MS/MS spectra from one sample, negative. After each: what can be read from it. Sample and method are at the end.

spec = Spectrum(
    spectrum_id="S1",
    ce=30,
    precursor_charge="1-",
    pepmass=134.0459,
    ions=[(92.0239, 79, "C4H2N3- loss of CH2N2"), (107.0350, 7, "C4H3N4- loss of HCN"), (115.0024, 3), (134.0460, 100, "precursor")]
)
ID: The ion is C5H4N5-. Estimated probability 1.00. RT = 5.3 min

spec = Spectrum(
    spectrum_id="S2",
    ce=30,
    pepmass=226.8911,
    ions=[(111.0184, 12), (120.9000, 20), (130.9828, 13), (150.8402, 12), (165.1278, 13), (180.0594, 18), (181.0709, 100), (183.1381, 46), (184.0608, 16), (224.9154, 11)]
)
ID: No confident match or formula. RT = 5.3 min

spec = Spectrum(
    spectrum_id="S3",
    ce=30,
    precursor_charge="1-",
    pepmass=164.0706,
    ions=[(72.0076, 29, "C2H2NO2- loss of C7H8"), (120.9000, 4), (147.0441, 100, "C9H7O2- loss of NH3"), (148.0475, 7), (164.0707, 82, "precursor")]
)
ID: The ion is C9H10NO2-. Estimated probability 1.00. RT = 5.4 min

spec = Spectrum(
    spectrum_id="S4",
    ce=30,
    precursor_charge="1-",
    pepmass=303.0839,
    ions=[(124.0393, 8, "C6H6NO2-"), (125.0344, 83, "C5H5N2O2-"), (164.0701, 15, "C9H10NO2-"), (167.0451, 42, "C7H7N2O3-"), (257.0780, 100, "C10H13N2O6- loss of CH2O2"), (285.7895, 11)]
)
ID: The ion is C11H15N2O8-. Estimated probability 0.99. RT = 5.4 min

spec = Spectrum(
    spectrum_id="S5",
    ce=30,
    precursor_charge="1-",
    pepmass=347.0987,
    ions=[(61.9866, 11), (71.0121, 14, "C3H3O2-"), (81.9192, 10), (82.9092, 10), (113.0227, 18, "C5H5O3-"), (138.0307, 100), (139.0386, 24, "C7H7O3-"), (144.0513, 12), (181.0498, 24, "C9H9O4-"), (265.9658, 13)]
)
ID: The ion is C14H19O10-. Estimated probability 0.96. RT = 5.4 min

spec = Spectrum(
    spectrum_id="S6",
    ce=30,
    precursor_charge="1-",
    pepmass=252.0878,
    ions=[(88.0389, 100, "C3H6NO2-"), (107.0485, 6, "C7H7O- (*Cc1ccc(O)cc1)"), (119.0488, 15, "C8H7O-"), (124.0061, 8), (136.0757, 8, "C8H10NO-"), (146.0450, 16, "C5H8NO4- (*C(N=C(O)C(C)O)C(=O)O)"), (163.0385, 6, "C9H7O3- (*C(Cc1ccc(O)cc1)C(=O)O)"), (180.0654, 11, "C9H10NO3- loss of C3H4O2"), (208.0977, 27, "C11H14NO3- loss of CO2"), (252.0878, 51, "precursor")]
)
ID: Putatively N-Lactoyl-tyrosine (N-Lac-Tyr) (C12H15NO5, [M-H]-): CC(O)C(O)=NC(Cc1ccc(O)cc1)C(=O)O. RT = 5.4 min

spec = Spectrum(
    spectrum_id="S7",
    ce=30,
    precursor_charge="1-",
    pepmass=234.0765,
    ions=[(57.0328, 5, "C3H5O-"), (70.0279, 10, "C3H4NO-"), (82.0280, 5, "C4H4NO-"), (84.0438, 23, "C4H6NO-"), (124.0389, 5, "C6H6NO2-"), (134.0600, 100, "C8H8NO-"), (147.0669, 4), (165.0742, 4), (172.0765, 4), (190.0872, 4, "C11H12NO2- loss of CO2")]
)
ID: The ion is C12H12NO4-. Another ion of the same compound would help confirm this. Estimated probability 0.95. RT = 5.5 min

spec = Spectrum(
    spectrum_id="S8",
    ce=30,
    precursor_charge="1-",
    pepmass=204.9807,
    ions=[(79.9555, 11), (123.0071, 11), (125.0231, 100, "C6H5O3- loss of SO3"), (160.0393, 29), (204.9808, 73, "precursor")]
)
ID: The ion is C6H5O6S-. Estimated probability 1.00. RT = 5.7 min

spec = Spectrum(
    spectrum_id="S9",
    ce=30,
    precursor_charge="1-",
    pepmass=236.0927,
    ions=[(61.9868, 15), (72.0072, 5, "C2H2NO2-"), (147.0441, 22, "C9H7O2- loss of C3H7NO2"), (164.0707, 100, "C9H10NO2- loss of C3H4O2"), (165.0739, 5)]
)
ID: The ion is C12H14NO4-. Likely class: Carboxylic acids and derivatives. Estimated probability 1.00. RT = 5.7 min

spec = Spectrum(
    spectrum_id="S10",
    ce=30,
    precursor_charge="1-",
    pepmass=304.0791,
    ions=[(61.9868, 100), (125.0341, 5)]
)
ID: The ion is C13H15NNaO6-. Likely class: Carboxylic acids and derivatives. Another ion of the same compound would help confirm this. Estimated probability 0.93. RT = 5.7 min

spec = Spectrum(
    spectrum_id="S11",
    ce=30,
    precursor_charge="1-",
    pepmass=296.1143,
    ions=[(101.0230, 19, "C4H5O3-"), (147.0441, 7, "C9H7O2-"), (164.0707, 100, "C9H10NO2-"), (165.0741, 3)]
)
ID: Ion C14H18NO6-, likely [M-H]- of C14H19NO6; structure open. Likely class: Carboxylic acids and derivatives. Estimated probability 0.98. RT = 5.8 min.
Candidates for C14H19NO6 [M-H]-, with the chance of each: O=C(O)C(Cc1ccccc1)NC1OC(CO)C(O)C1O, p=0.25; O=C(O)C(Cc1ccccc1)NCC(=O)C(O)C(O)CO, p=0.15; O=C(O)C(Cc1ccccc1)NCC1(O)OCC(O)C1O, p=0.09; O=C(O)C(Cc1ccccc1)NC1OCC(O)C(O)C1O (in silico), p=0.04; something else, p=0.47

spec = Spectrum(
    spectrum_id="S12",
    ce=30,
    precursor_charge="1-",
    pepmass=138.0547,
    ions=[(67.0285, 4), (93.0331, 100, "C6H5O- loss of CH3NO"), (94.0281, 32, "C5H4NO- loss of C2H4O"), (94.0362, 12), (95.0234, 5), (108.0437, 10, "C6H6NO- loss of CH2O"), (110.0234, 4, "C5H4NO2- loss of C2H4"), (111.0071, 14), (123.0309, 5), (138.0548, 62, "precursor")]
)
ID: The ion is C7H8NO2-. Estimated probability 0.91. RT = 5.8 min

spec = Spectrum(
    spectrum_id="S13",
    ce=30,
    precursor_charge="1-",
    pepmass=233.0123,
    ions=[(79.9555, 7), (80.9633, 4), (123.0433, 9, "C7H7O2-"), (152.0704, 4), (153.0547, 100, "C8H9O3- loss of SO3"), (154.0582, 3), (233.0124, 92, "precursor")]
)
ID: Ion C8H9O6S-, likely [M-H]- of C8H10O6S; structure open. Estimated probability 0.99. RT = 5.8 min.
Candidates for C8H10O6S [M-H]-, with the chance of each: Hydroxy Tyrosol 4-Sulfate, O=S(=O)(O)Oc1ccc(CCO)cc1O, p=0.09; Hydroxytyrosol 3'-sulfate, O=S(=O)(O)Oc1cc(CCO)ccc1O, p=0.06; something else, p=0.85

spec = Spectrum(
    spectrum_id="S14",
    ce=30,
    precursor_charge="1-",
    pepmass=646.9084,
    ions=[(85.0282, 12, "C4H5O2-"), (99.0070, 5, "C4H3O3-"), (103.0024, 10, "C3H3O4-"), (110.9398, 18, "C2HCl2O-"), (113.0231, 100, "C5H5O3-"), (175.0242, 42, "C6H7O6-"), (286.9737, 33), (322.9503, 22)]
)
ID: The ion is C16H21Cl6O14-. Another ion of the same compound would help confirm this. Estimated probability 0.98. RT = 5.9 min

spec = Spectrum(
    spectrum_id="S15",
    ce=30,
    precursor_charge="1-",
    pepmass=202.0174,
    ions=[(79.9553, 2), (80.9634, 7, "HO3S-"), (94.0284, 69, "C5H4NO-"), (95.0314, 2), (106.9792, 3, "C2H3O3S- loss of C5H5NO"), (139.1116, 6), (183.1020, 3), (202.0175, 100, "precursor")]
)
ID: Ion C7H8NO4S-, likely [M-H]- of C7H9NO4S; structure open. Estimated probability 0.89. RT = 5.9 min

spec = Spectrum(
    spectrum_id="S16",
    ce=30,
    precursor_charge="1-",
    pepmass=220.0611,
    ions=[(74.0230, 11, "C2H4NO2-"), (85.0391, 7), (100.0022, 46, "C3H2NO3-"), (119.0490, 100, "C8H7O-"), (154.8598, 8), (176.0708, 76, "C10H10NO2- loss of CO2")]
)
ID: The ion is C11H10NO4-. Estimated probability 1.00. RT = 5.9 min

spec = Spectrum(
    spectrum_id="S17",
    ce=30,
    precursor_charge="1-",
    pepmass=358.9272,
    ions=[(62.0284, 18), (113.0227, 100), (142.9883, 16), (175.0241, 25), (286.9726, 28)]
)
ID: Not annotated. RT = 5.9 min

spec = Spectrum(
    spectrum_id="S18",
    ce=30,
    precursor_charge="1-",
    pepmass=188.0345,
    ions=[(125.0960, 11), (144.0443, 100, "C9H6NO- loss of CO2"), (145.0477, 7), (188.0348, 9, "precursor")]
)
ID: Ion C10H6NO3-, likely [M-H]- of C10H7NO3; structure open. Estimated probability 0.99. RT = 6.0 min.
Candidates for C10H7NO3 [M-H]-, with the chance of each: Kynurenic acid, O=C(O)c1cc(=O)c2ccccc2[nH]1, p=0.36; 4-oxo-1H-quinoline-3-carboxylic acid, O=C(O)c1cnc2ccccc2c1O, p=0.04; something else, p=0.60

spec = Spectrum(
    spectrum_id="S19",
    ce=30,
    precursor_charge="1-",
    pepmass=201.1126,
    ions=[(57.0327, 4, "C3H5O-"), (74.0232, 4), (87.0437, 31, "C4H7O2-"), (94.0282, 9), (98.0588, 4), (113.0591, 21, "C6H9O2- loss of C4H8O2"), (115.0193, 6), (139.1118, 48, "C9H15O- loss of CH2O3"), (183.1016, 30, "C10H15O3- loss of H2O"), (201.1124, 100, "precursor")]
)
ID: The ion is C10H17O4-. Estimated probability 1.00. RT = 6.0 min

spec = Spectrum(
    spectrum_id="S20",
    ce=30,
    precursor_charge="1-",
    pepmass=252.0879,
    ions=[(74.0232, 100, "C2H4NO2-"), (193.0740, 12), (252.0876, 15, "precursor")]
)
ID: The ion is C12H14NO5-. Estimated probability 1.00. RT = 6.0 min

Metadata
Source: Mus musculus
Instrument: Thermo Q Exactive Orbitrap
Study design: Mice underwent unilateral renal ischemia-reperfusion (UIR) or sham surgery, then received FG4592 or vehicle daily for 18 days. Kidney metabolomes at day 21 were compared to study the AKI to CKD transition and the effect of FG4592.
Sample metadata: time: day 21 after surgery; strain: C57BL/6; material: kidney; treatment: sham surgery; method: negative mode
Study: The metabolomic resetting effect of FG4592 in AKI to CKD transition-day 21
